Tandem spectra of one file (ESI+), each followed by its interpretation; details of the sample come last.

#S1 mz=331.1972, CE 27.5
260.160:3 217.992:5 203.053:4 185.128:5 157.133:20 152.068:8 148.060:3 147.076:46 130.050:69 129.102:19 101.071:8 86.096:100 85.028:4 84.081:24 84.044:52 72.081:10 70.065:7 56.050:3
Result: Ion C14H27N4O5+, likely [M+H]+ of C14H26N4O5; structure open. Class: Polypeptides. (p = 0.99).
Structure candidates for C14H26N4O5 [M+H]+, most likely first: Ala-Leu-Gln, CC(C)CC(NC(=O)C(C)N)C(=O)NC(CCC(N)=O)C(=O)O, p=0.25 | Ala-Ile-Gln, CCC(C)C(NC(=O)C(C)N)C(=O)NC(CCC(N)=O)C(=O)O, p=0.11 | something else, p=0.64
Fragment ions: 70.065 = C4H8N+ | 72.081 = C4H10N+ | 84.044 = C4H6NO+ | 84.081 = C5H10N+ | 86.096 = C5H12N+ | 101.071 = C4H9N2O+ | 129.102 = C6H13N2O+ | 130.050 = C5H8NO3+ | 147.076 = C5H11N2O3+ | 157.133 = C8H17N2O+ | 185.128 = C9H17N2O2+

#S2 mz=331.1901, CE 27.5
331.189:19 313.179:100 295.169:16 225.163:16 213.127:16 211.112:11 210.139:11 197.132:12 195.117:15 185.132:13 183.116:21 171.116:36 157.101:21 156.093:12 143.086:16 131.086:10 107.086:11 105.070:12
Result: Composition C20H27O4+; not identified further. (p = 0.99).
Fragment ions: 105.070 = C8H9+ | 107.086 = C8H11+ | 131.086 = C10H11+ | 143.086 = C11H11+ | 156.093 = C12H12+• | 157.101 = C12H13+ | 171.116 = C13H15+ | 183.116 = C14H15+ | 185.132 = C14H17+ | 195.117 = C15H15+ | 197.132 = C15H17+ | 210.139 = C16H18+• | 211.112 = C15H15O+ | 213.127 = C15H17O+ | 225.163 = C17H21+ | 295.169 = C20H23O2+ | 313.179 = C20H25O3+ | 331.189 = C20H27O4+ precursor

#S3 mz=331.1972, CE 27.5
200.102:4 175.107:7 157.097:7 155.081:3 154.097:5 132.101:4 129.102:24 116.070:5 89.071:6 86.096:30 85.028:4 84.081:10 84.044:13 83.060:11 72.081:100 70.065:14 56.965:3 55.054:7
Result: Ion C14H27N4O5+, likely [M+H]+ of C14H26N4O5; structure open. (p = 0.94).
Fragment ions: 55.054 = C4H7+ | 70.065 = C4H8N+ | 72.081 = C4H10N+ | 83.060 = C4H7N2+ | 84.044 = C4H6NO+ | 84.081 = C5H10N+ | 85.028 = C4H5O2+ | 86.096 = C5H12N+ | 89.071 = C3H9N2O+ | 116.070 = C5H10NO2+ | 129.102 = C6H13N2O+ | 132.101 = C6H14NO2+ | 154.097 = C7H12N3O+ | 157.097 = C7H13N2O2+ | 175.107 = C7H15N2O3+ | 200.102 = C8H14N3O3+

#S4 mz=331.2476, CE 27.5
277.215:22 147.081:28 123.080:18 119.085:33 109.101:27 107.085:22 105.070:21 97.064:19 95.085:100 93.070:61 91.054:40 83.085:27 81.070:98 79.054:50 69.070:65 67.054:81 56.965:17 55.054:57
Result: Level 3: related to FA 18:1;O2, with +O (+15.9949 Da). Likely C18H34O5, observed as [M+H]+. Probably an extra oxygen (hydroxylated or oxidized form); the site is not known. The scaffold is a hypothesis.
Fragment ions: 55.054 = C4H7+ | 67.054 = C5H7+ | 69.070 = C5H9+ | 79.054 = C6H7+ | 81.070 = C6H9+ | 83.085 = C6H11+ | 91.054 = C7H7+ | 93.070 = C7H9+ | 95.085 = C7H11+ | 97.064 = C6H9O+ | 105.070 = C8H9+ | 107.085 = C8H11+ | 109.101 = C8H13+ | 119.085 = C9H11+ | 123.080 = C8H11O+ | 147.081 = C10H11O+ | 277.215 = C18H29O2+

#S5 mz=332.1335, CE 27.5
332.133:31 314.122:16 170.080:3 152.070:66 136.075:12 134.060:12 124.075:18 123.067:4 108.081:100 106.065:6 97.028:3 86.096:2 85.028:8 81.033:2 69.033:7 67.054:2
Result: Composition C14H22NO8+; not identified further. (p = 1.00).
Fragment ions: 69.033 = C4H5O+ | 85.028 = C4H5O2+ | 106.065 = C7H8N+ | 108.081 = C7H10N+ | 124.075 = C7H10NO+ | 134.060 = C8H8NO+ | 136.075 = C8H10NO+ | 152.070 = C8H10NO2+ | 314.122 = C14H20NO7+ | 332.133 = C14H22NO8+ precursor

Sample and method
Organism listed for the study: Manihot esculenta
MS platform: Q Exactive
Study: Reference metabolome of Manihot esculenta, several tissues, redundant spectra removed
